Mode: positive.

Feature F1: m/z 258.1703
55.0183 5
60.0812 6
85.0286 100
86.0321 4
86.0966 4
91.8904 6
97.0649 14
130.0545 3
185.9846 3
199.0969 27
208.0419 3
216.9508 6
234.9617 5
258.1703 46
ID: acylcarnitine; CAR 6:1; C13H23NO4; [M+H]+. Elutes at 135 s.
Peaks:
  m/z 258.1703 precursor
  m/z 199.0969 C10H15O4+ loss of C3H9N
  m/z 97.0649 C6H9O+
  m/z 85.0286 C4H5O2+
  m/z 60.0812 C3H10N+
  m/z 55.0183 C3H3O+

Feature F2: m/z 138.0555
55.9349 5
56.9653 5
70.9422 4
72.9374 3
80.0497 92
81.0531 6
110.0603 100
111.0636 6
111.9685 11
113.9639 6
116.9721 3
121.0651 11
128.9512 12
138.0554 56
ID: The ion is C7H8NO2+. Elutes at 137 s.
Peaks:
  m/z 138.0554 precursor
  m/z 110.0603 C6H8NO+ loss of CO
  m/z 80.0497 C5H6N+ loss of C2H2O2

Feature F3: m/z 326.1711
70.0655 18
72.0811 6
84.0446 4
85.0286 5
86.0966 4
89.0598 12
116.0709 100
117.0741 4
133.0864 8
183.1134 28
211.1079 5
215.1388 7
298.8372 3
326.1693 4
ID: The ion is C15H24N3O5+. Class: Carboxylic acids and derivatives. Elutes at 137 s.
Candidates, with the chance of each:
  Glu-Val-Pro, CC(C)C(NC(=O)C(N)CCC(=O)O)C(=O)N1CCCC1C(=O)O as [M+H-H2O]+ (0.10)
  CC(C)C(NC(=O)C1CCC(=O)N1)C(=O)N1CCCC1C(=O)O as [M+H]+ (in silico) (0.07)
  something else (0.83)
Peaks:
  m/z 326.1693 precursor
  m/z 215.1388 C10H19N2O3+
  m/z 211.1079 C10H15N2O3+
  m/z 183.1134 C9H15N2O2+
  m/z 133.0864 C6H13O3+
  m/z 116.0709 C5H10NO2+
  m/z 89.0598 C4H9O2+
  m/z 86.0966 C5H12N+
  m/z 85.0286 C4H5O2+
  m/z 84.0446 C4H6NO+
  m/z 72.0811 C4H10N+
  m/z 70.0655 C4H8N+

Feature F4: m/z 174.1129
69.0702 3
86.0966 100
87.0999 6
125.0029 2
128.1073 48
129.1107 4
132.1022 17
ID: [M+H]+, C8H15NO3, C(C)(C)CC(NC(C)=O)C(=O)O, N-acetyl-l-leucine [level 2] Alternative with the same formula: N-Acetyl-D-allo-isoleucine (CCC(C)C(NC(C)=O)C(=O)O). Elutes at 138 s.
Peaks:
  m/z 132.1022 C6H14NO2+ loss of C2H2O
  m/z 128.1073 C7H14NO+ loss of CH2O2
  m/z 86.0966 C5H12N+ loss of C3H4O3

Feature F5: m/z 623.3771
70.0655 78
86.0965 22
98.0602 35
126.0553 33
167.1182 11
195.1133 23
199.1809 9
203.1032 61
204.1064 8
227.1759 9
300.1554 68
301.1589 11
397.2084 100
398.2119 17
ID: Likely formula C30H50N6O8 ([M+H]+, ion C30H51N6O8+). Class: Polypeptides. Elutes at 143 s.
Peaks:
  m/z 397.2084 C18H29N4O6+
  m/z 300.1554 C13H22N3O5+
  m/z 227.1759 C12H23N2O2+
  m/z 203.1032 C8H15N2O4+
  m/z 199.1809 C11H23N2O+
  m/z 195.1133 C10H15N2O2+
  m/z 167.1182 C9H15N2O+
  m/z 126.0553 C6H8NO2+
  m/z 98.0602 C5H8NO+
  m/z 86.0965 C5H12N+
  m/z 70.0655 C4H8N+

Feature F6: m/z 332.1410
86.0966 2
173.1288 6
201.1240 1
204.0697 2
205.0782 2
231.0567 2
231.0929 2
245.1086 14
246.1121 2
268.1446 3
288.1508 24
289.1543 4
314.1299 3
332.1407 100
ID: Likely formula C17H18FN3O3 ([M+H]+, ion C17H19FN3O3+). Elutes at 157 s.
Peaks:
  m/z 332.1407 precursor
  m/z 314.1299 C17H17FN3O2+ loss of H2O
  m/z 288.1508 C16H19FN3O+ loss of CO2
  m/z 268.1446 C16H18N3O+ loss of CHFO2
  m/z 231.0567 C12H8FN2O2+
  m/z 205.0782 C11H10FN2O+
  m/z 86.0966 C5H12N+

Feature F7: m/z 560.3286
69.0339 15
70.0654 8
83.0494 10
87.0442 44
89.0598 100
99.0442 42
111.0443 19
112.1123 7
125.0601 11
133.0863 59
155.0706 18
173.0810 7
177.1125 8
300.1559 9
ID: Likely formula C24H46O13 ([M+NH4]+, ion C24H50NO13+). Elutes at 159 s.
Peaks:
  m/z 177.1125 C8H17O4+
  m/z 173.0810 C8H13O4+
  m/z 155.0706 C8H11O3+
  m/z 133.0863 C6H13O3+
  m/z 125.0601 C7H9O2+
  m/z 111.0443 C6H7O2+
  m/z 99.0442 C5H7O2+
  m/z 89.0598 C4H9O2+
  m/z 87.0442 C4H7O2+
  m/z 83.0494 C5H7O+
  m/z 69.0339 C4H5O+

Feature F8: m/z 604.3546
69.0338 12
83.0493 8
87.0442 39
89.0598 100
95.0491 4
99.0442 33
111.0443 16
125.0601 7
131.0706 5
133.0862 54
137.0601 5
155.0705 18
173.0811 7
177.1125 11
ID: Likely formula C26H50O14 ([M+NH4]+, ion C26H54NO14+). Elutes at 163 s.
Peaks:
  m/z 177.1125 C8H17O4+
  m/z 173.0811 C8H13O4+
  m/z 155.0705 C8H11O3+
  m/z 137.0601 C8H9O2+
  m/z 133.0862 C6H13O3+
  m/z 131.0706 C6H11O3+
  m/z 125.0601 C7H9O2+
  m/z 111.0443 C6H7O2+
  m/z 99.0442 C5H7O2+
  m/z 89.0598 C4H9O2+
  m/z 87.0442 C4H7O2+
  m/z 83.0493 C5H7O+
  m/z 69.0338 C4H5O+

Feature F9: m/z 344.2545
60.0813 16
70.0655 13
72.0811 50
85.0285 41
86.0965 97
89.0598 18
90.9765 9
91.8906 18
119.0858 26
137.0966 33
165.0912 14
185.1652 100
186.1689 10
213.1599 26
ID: Likely formula C17H33N3O4 ([M+H]+, ion C17H34N3O4+). Elutes at 166 s.
Peaks:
  m/z 213.1599 C11H21N2O2+
  m/z 185.1652 C10H21N2O+
  m/z 165.0912 C10H13O2+
  m/z 137.0966 C9H13O+
  m/z 119.0858 C9H11+
  m/z 86.0965 C5H12N+
  m/z 85.0285 C4H5O2+
  m/z 72.0811 C4H10N+
  m/z 70.0655 C4H8N+
  m/z 60.0813 C3H10N+

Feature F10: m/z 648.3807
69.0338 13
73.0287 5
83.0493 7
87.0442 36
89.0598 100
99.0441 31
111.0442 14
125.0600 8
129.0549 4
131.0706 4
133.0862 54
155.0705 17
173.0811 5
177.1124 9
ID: Likely formula C28H54O15 ([M+NH4]+, ion C28H58NO15+). Elutes at 166 s.
Candidates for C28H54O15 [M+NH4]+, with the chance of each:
  OCCOCCOCCOCCOCCOCCOC1COC2C(OCCOCCOCCOCCOCCO)COC12 (in silico) (0.14)
  something else (0.86)
Peaks:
  m/z 177.1124 C8H17O4+
  m/z 173.0811 C8H13O4+
  m/z 155.0705 C8H11O3+
  m/z 133.0862 C6H13O3+
  m/z 131.0706 C6H11O3+
  m/z 125.0600 C7H9O2+
  m/z 111.0442 C6H7O2+
  m/z 99.0441 C5H7O2+
  m/z 89.0598 C4H9O2+
  m/z 87.0442 C4H7O2+
  m/z 83.0493 C5H7O+
  m/z 73.0287 C3H5O2+
  m/z 69.0338 C4H5O+

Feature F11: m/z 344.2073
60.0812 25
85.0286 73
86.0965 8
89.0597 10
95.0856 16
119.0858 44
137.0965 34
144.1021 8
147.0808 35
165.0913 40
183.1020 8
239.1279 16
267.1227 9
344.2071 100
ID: Fragments are those of a acylcarnitine. Mass fits CAR 10:2;O2, C17H29NO6, as [M+H]+. Only the carbons, unsaturation and extra oxygens of the chain are known. Elutes at 168 s.
Peaks:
  m/z 344.2071 precursor
  m/z 267.1227 C14H19O5+ loss of C3H11NO
  m/z 239.1279 C13H19O4+
  m/z 183.1020 C10H15O3+
  m/z 165.0913 C10H13O2+
  m/z 147.0808 C10H11O+
  m/z 144.1021 C7H14NO2+
  m/z 137.0965 C9H13O+
  m/z 119.0858 C9H11+
  m/z 95.0856 C7H11+
  m/z 89.0597 C4H9O2+
  m/z 86.0965 C5H12N+
  m/z 85.0286 C4H5O2+
  m/z 60.0812 C3H10N+

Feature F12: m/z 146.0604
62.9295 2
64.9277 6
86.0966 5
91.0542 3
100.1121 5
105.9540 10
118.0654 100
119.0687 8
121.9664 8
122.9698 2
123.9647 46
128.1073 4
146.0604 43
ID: The ion is C9H8NO+. Class: Indoles and derivatives. Elutes at 176 s.
Peaks:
  m/z 146.0604 precursor
  m/z 118.0654 C8H8N+ loss of CO

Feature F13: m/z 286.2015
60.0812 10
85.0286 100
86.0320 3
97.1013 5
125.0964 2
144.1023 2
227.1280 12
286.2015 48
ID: The ion is C15H28NO4+. Class: Fatty Acyls. Elutes at 188 s.
Peaks:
  m/z 286.2015 precursor
  m/z 227.1280 C12H19O4+ loss of C3H9N
  m/z 97.1013 C7H13+
  m/z 85.0286 C4H5O2+
  m/z 60.0812 C3H10N+

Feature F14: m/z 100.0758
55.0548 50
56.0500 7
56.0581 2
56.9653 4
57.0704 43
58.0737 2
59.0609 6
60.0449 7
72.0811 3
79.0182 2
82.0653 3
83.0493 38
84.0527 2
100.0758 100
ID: The ion is C5H10NO+. Elutes at 191 s.
Peaks:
  m/z 100.0758 precursor
  m/z 83.0493 C5H7O+ loss of NH3
  m/z 82.0653 C5H8N+ loss of H2O
  m/z 72.0811 C4H10N+ loss of CO
  m/z 60.0449 C2H6NO+ loss of C3H4
  m/z 57.0704 C4H9+ loss of HNCO
  m/z 56.0500 C3H6N+ loss of C2H4O
  m/z 55.0548 C4H7+ loss of CH3NO

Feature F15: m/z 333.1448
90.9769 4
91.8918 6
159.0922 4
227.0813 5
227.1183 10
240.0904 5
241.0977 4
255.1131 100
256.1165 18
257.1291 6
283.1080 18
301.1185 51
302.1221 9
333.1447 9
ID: Likely formula C17H20N2O5 ([M+H]+, ion C17H21N2O5+). Elutes at 193 s.
Peaks:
  m/z 333.1447 precursor
  m/z 301.1185 C16H17N2O4+ loss of CH4O
  m/z 283.1080 C16H15N2O3+ loss of CH6O2
  m/z 257.1291 C15H17N2O2+ loss of C2H4O3
  m/z 255.1131 C15H15N2O2+ loss of C2H6O3
  m/z 227.1183 C14H15N2O+
  m/z 227.0813 C13H11N2O2+
  m/z 159.0922 C10H11N2+

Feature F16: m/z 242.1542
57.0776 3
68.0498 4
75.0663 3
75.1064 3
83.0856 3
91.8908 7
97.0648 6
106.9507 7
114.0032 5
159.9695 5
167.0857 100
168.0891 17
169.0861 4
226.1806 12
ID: The ion is C16H20NO+. Elutes at 203 s.
Peaks:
  m/z 167.0857 C13H11+ loss of C3H9NO
  m/z 97.0648 C6H9O+

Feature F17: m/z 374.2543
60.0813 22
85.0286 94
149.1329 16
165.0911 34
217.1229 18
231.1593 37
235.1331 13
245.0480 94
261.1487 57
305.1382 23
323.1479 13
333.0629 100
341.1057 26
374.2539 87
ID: Lipid: CAR 12:1;O2 (C19H35NO6, [M+H]+). Elutes at 204 s.
Peaks:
  m/z 374.2539 precursor
  m/z 261.1487 C16H21O3+
  m/z 231.1593 C12H23O4+
  m/z 165.0911 C10H13O2+
  m/z 149.1329 C11H17+
  m/z 85.0286 C4H5O2+
  m/z 60.0813 C3H10N+

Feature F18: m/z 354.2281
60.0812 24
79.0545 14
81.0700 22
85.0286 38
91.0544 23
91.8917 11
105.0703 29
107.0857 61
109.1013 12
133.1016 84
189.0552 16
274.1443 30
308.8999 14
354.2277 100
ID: acylcarnitine; CAR 12:3;O; C19H31NO5; [M+H]+. Elutes at 211 s.
Peaks:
  m/z 354.2277 precursor
  m/z 274.1443 C16H20NO3+ loss of C3H12O2
  m/z 189.0552 C11H9O3+
  m/z 133.1016 C10H13+
  m/z 109.1013 C8H13+
  m/z 107.0857 C8H11+
  m/z 105.0703 C8H9+
  m/z 91.0544 C7H7+
  m/z 85.0286 C4H5O2+
  m/z 81.0700 C6H9+
  m/z 79.0545 C6H7+
  m/z 60.0812 C3H10N+

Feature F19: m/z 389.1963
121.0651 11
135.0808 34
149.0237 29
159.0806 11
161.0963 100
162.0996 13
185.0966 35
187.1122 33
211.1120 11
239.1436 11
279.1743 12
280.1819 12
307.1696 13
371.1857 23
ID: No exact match. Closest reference: Methylprednisolone, CC1=C2CC(=O)C=CC2(C)C2C(O)CC3(C)C(CCC3(O)C(=O)CO)C2C1 ([M+H]+ 375.2166), shifted by +13.9793 (+O -H2). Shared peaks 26, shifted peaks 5. Formula C22H28O6, [M+H]+. The link is tentative. Elutes at 218 s.
Peaks:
  m/z 371.1857 C22H27O5+ loss of H2O
  m/z 307.1696 C21H23O2+ loss of CH6O4
  m/z 280.1819 C20H24O+•
  m/z 279.1743 C20H23O+
  m/z 211.1120 C15H15O+
  m/z 187.1122 C13H15O+
  m/z 185.0966 C13H13O+
  m/z 161.0963 C11H13O+
  m/z 159.0806 C11H11O+
  m/z 135.0808 C9H11O+
  m/z 121.0651 C8H9O+

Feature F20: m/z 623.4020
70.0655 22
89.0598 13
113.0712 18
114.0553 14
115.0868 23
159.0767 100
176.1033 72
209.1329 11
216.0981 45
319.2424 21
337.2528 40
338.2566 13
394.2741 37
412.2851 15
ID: Likely formula C32H54N4O8 ([M+H]+, ion C32H55N4O8+). Class: Steroids and steroid derivatives. Elutes at 223 s.
Candidates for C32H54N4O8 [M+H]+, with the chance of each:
  CC(CCC(=O)NCC(=O)NC(CCCNC(N)=O)C(=O)O)C1CCC2C3C(O)CC4CC(O)CCC4(C)C3CC(O)C12C (in silico) (0.21)
  something else (0.79)
Peaks:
  m/z 412.2851 C26H38NO3+
  m/z 337.2528 C24H33O+
  m/z 319.2424 C24H31+
  m/z 216.0981 C8H14N3O4+
  m/z 209.1329 C16H17+
  m/z 176.1033 C6H14N3O3+
  m/z 159.0767 C6H11N2O3+
  m/z 115.0868 C5H11N2O+
  m/z 114.0553 C5H8NO2+
  m/z 113.0712 C5H9N2O+
  m/z 70.0655 C4H8N+

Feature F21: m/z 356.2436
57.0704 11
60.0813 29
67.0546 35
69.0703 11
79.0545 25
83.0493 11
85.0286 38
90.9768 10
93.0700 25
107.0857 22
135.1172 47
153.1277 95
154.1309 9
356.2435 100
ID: Likely formula C19H33NO5 ([M+H]+, ion C19H34NO5+). Elutes at 223 s.
Peaks:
  m/z 356.2435 precursor
  m/z 153.1277 C10H17O+
  m/z 135.1172 C10H15+
  m/z 107.0857 C8H11+
  m/z 93.0700 C7H9+
  m/z 85.0286 C4H5O2+
  m/z 83.0493 C5H7O+
  m/z 79.0545 C6H7+
  m/z 69.0703 C5H9+
  m/z 67.0546 C5H7+
  m/z 60.0813 C3H10N+
  m/z 57.0704 C4H9+

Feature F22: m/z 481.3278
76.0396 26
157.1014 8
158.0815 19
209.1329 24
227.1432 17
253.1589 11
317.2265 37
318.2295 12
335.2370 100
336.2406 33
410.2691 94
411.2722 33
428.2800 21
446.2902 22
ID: Likely formula C26H41NO6 ([M+NH4]+, ion C26H45N2O6+). Class: Steroids and steroid derivatives. Elutes at 232 s.
Candidates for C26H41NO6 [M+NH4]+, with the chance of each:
  7-oxo-glycodeoxycholate, CC(CCC(=O)NCC(=O)O)C1CCC2C3C(=O)CC4CC(O)CCC4(C)C3CC(O)C12C (0.28)
  something else (0.72)
Peaks:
  m/z 446.2902 C26H40NO5+ loss of H2O + NH3
  m/z 428.2800 C26H38NO4+ loss of 2 H2O + NH3
  m/z 410.2691 C26H36NO3+ loss of H9NO3
  m/z 335.2370 C24H31O+
  m/z 317.2265 C24H29+
  m/z 253.1589 C18H21O+
  m/z 227.1432 C16H19O+
  m/z 209.1329 C16H17+
  m/z 158.0815 C7H12NO3+
  m/z 157.1014 C12H13+
  m/z 76.0396 C2H6NO2+

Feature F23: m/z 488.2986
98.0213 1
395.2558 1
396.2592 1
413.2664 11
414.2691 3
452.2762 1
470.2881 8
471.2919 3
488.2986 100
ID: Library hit: glycocholic acid; C26H43NO6; [M+Na]+; CC(CCC(O)=NCC(=O)O)C1CCC2C3C(O)CC4CC(O)CCC4(C)C3CC(O)C12C. Elutes at 234 s.
Peaks:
  m/z 488.2986 precursor
  m/z 470.2881 C26H41NNaO5+ loss of H2O
  m/z 413.2664 C24H38NaO4+ loss of C2H5NO2
  m/z 395.2558 C24H36NaO3+ loss of C2H7NO3
  m/z 98.0213 C2H5NNaO2+

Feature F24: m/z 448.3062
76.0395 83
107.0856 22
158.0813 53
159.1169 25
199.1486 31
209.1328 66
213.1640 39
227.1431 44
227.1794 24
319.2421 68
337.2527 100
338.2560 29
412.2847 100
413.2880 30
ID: The ion is C26H42NO5+. Class: Steroids and steroid derivatives. Elutes at 234 s.
Peaks:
  m/z 412.2847 C26H38NO3+ loss of 2 H2O
  m/z 337.2527 C24H33O+
  m/z 319.2421 C24H31+
  m/z 227.1794 C17H23+
  m/z 227.1431 C16H19O+
  m/z 213.1640 C16H21+
  m/z 209.1328 C16H17+
  m/z 199.1486 C15H19+
  m/z 159.1169 C12H15+
  m/z 158.0813 C7H12NO3+
  m/z 107.0856 C8H11+
  m/z 76.0395 C2H6NO2+

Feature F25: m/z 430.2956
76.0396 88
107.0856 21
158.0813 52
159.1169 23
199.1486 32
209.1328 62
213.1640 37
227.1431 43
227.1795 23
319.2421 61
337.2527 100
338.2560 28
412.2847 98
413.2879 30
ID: The ion is C26H40NO4+. Class: Steroids and steroid derivatives. Elutes at 234 s.
Peaks:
  m/z 412.2847 C26H38NO3+ loss of H2O
  m/z 337.2527 C24H33O+ loss of C2H7NO3
  m/z 319.2421 C24H31+
  m/z 227.1795 C17H23+
  m/z 227.1431 C16H19O+
  m/z 213.1640 C16H21+
  m/z 209.1328 C16H17+
  m/z 199.1486 C15H19+
  m/z 159.1169 C12H15+
  m/z 158.0813 C7H12NO3+
  m/z 107.0856 C8H11+
  m/z 76.0396 C2H6NO2+

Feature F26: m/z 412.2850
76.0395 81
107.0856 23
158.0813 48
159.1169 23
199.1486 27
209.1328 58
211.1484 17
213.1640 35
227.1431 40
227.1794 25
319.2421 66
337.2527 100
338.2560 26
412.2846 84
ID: The ion is C26H38NO3+. Class: Steroids and steroid derivatives. May be an in-source fragment. Elutes at 235 s.
Peaks:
  m/z 412.2846 precursor
  m/z 337.2527 C24H33O+ loss of C2H5NO2
  m/z 319.2421 C24H31+ loss of C2H7NO3
  m/z 227.1794 C17H23+
  m/z 227.1431 C16H19O+
  m/z 213.1640 C16H21+
  m/z 211.1484 C16H19+
  m/z 209.1328 C16H17+
  m/z 199.1486 C15H19+
  m/z 159.1169 C12H15+
  m/z 158.0813 C7H12NO3+
  m/z 107.0856 C8H11+
  m/z 76.0395 C2H6NO2+

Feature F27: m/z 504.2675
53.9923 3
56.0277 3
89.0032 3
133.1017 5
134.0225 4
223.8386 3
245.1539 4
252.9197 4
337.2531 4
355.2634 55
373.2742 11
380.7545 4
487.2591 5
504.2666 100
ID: No annotation. Elutes at 236 s.

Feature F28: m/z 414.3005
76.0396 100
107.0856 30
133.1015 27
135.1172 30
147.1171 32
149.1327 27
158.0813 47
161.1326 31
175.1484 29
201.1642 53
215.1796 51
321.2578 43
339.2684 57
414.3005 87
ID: The ion is C26H40NO3+. Class: Steroids and steroid derivatives. May be an in-source fragment. Elutes at 237 s.
Peaks:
  m/z 414.3005 precursor
  m/z 339.2684 C24H35O+ loss of C2H5NO2
  m/z 321.2578 C24H33+ loss of C2H7NO3
  m/z 215.1796 C16H23+
  m/z 201.1642 C15H21+
  m/z 175.1484 C13H19+
  m/z 161.1326 C12H17+
  m/z 158.0813 C7H12NO3+
  m/z 149.1327 C11H17+
  m/z 147.1171 C11H15+
  m/z 135.1172 C10H15+
  m/z 133.1015 C10H13+
  m/z 107.0856 C8H11+
  m/z 76.0396 C2H6NO2+

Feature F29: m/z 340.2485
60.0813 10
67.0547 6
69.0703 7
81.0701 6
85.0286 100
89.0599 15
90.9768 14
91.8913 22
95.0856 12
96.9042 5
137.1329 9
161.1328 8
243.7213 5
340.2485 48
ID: The ion is C19H34NO4+. Class: Fatty Acyls. Elutes at 242 s.
Peaks:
  m/z 340.2485 precursor
  m/z 161.1328 C12H17+
  m/z 137.1329 C10H17+
  m/z 95.0856 C7H11+
  m/z 85.0286 C4H5O2+
  m/z 81.0701 C6H9+
  m/z 69.0703 C5H9+
  m/z 67.0547 C5H7+
  m/z 60.0813 C3H10N+

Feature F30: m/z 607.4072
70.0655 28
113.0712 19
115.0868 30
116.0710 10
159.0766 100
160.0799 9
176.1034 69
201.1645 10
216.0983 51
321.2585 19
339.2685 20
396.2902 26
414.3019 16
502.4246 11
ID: Likely formula C32H54N4O7 ([M+H]+, ion C32H55N4O7+). Class: Steroids and steroid derivatives. Elutes at 242 s.
Candidates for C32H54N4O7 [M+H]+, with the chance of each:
  CC(CCC(=O)NCC(=O)NC(CCCNC(N)=O)C(=O)O)C1CCC2C3C(O)CC4CC(O)CCC4(C)C3CCC12C (in silico) (0.05)
  CC(CCC(=O)NCC(=O)O)C1CCC2C3C(O)CC4CC(NC(CCCNC(N)=O)C(=O)O)CCC4(C)C3CCC12C (0.04)
  CC(CCC(=O)NCC(=O)NC(CCCNC(N)=O)C(=O)O)C1CCC2C3CC(O)C4CC(O)CCC4(C)C3CCC12C (in silico) (0.03)
  something else (0.88)
Peaks:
  m/z 502.4246 C30H54N4O2+•
  m/z 414.3019 C26H40NO3+
  m/z 396.2902 C26H38NO2+
  m/z 339.2685 C24H35O+
  m/z 321.2585 C24H33+
  m/z 216.0983 C8H14N3O4+
  m/z 201.1645 C15H21+
  m/z 176.1034 C6H14N3O3+
  m/z 159.0766 C6H11N2O3+
  m/z 116.0710 C5H10NO2+
  m/z 115.0868 C5H11N2O+
  m/z 113.0712 C5H9N2O+
  m/z 70.0655 C4H8N+

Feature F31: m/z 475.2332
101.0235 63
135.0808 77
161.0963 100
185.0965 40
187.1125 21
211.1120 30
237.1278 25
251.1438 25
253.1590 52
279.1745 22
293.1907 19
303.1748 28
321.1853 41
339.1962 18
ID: Neutral formula C26H34O8 ([M+H]+); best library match Methylprednisolone hemisuccinate, SMILES CC1CC2C(C(O)CC3(C)C2CCC3(O)C(=O)COC(=O)CCC(=O)O)C2(C)C=CC(=O)C=C12. No standard was run, so an isomer is possible. Class: Steroids and steroid derivatives. Elutes at 245 s.
Peaks:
  m/z 339.1962 C22H27O3+
  m/z 321.1853 C22H25O2+
  m/z 293.1907 C21H25O+
  m/z 279.1745 C20H23O+
  m/z 253.1590 C18H21O+
  m/z 251.1438 C18H19O+
  m/z 237.1278 C17H17O+
  m/z 211.1120 C15H15O+
  m/z 187.1125 C13H15O+
  m/z 185.0965 C13H13O+
  m/z 161.0963 C11H13O+
  m/z 135.0808 C9H11O+
  m/z 101.0235 C4H5O3+ (piece *C(=O)CCC(=O)O)

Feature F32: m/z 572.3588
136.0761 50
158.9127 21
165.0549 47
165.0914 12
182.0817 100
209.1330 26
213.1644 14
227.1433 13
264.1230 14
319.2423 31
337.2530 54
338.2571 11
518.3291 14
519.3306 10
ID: [M+H]+, C33H49NO7, CC(CCC(=O)NC(Cc1ccc(O)cc1)C(=O)O)C1CCC2C3C(O)CC4CC(O)CCC4(C)C3CC(O)C12C, Tyr-CA [level 2] A positional isomer or stereoisomer could give the same spectrum. Elutes at 247 s.
Peaks:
  m/z 337.2530 C24H33O+
  m/z 319.2423 C24H31+
  m/z 264.1230 C14H18NO4+ (piece *C(C)CCC(=O)NC(Cc1ccc(O)cc1)C(=O)O)
  m/z 227.1433 C16H19O+
  m/z 213.1644 C16H21+
  m/z 209.1330 C16H17+
  m/z 182.0817 C9H12NO3+ (piece *NC(Cc1ccc(O)cc1)C(=O)O)
  m/z 165.0549 C9H9O3+ (piece *C(Cc1ccc(O)cc1)C(=O)O)
  m/z 136.0761 C8H10NO+ tyrosine immonium

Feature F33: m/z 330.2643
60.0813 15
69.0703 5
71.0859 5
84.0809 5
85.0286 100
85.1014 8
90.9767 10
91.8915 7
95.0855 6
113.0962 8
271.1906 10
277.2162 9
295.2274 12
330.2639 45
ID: CAR 11:0, C18H35NO4, [M+H]+; acylcarnitine by its class-specific fragments. Elutes at 251 s.
Peaks:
  m/z 330.2639 precursor
  m/z 295.2274 C18H31O3+ loss of H2O + NH3
  m/z 277.2162 C18H29O2+ loss of 2 H2O + NH3
  m/z 271.1906 C15H27O4+ loss of C3H9N
  m/z 113.0962 C7H13O+
  m/z 95.0855 C7H11+
  m/z 85.1014 C6H13+
  m/z 85.0286 C4H5O2+
  m/z 84.0809 C5H10N+
  m/z 71.0859 C5H11+
  m/z 69.0703 C5H9+
  m/z 60.0813 C3H10N+

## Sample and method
Sample origin: Homo sapiens
Mass spectrometer: Q Exactive
Study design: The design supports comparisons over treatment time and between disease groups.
Preparation in this study: Stool extracts analysed by LC-MS/MS on a Q Exactive with data-dependent acquisition.
Material: feces
Clinical group: Crohn's disease
Time: week 0
Project: Untargeted Metabolomics Samples UCSD
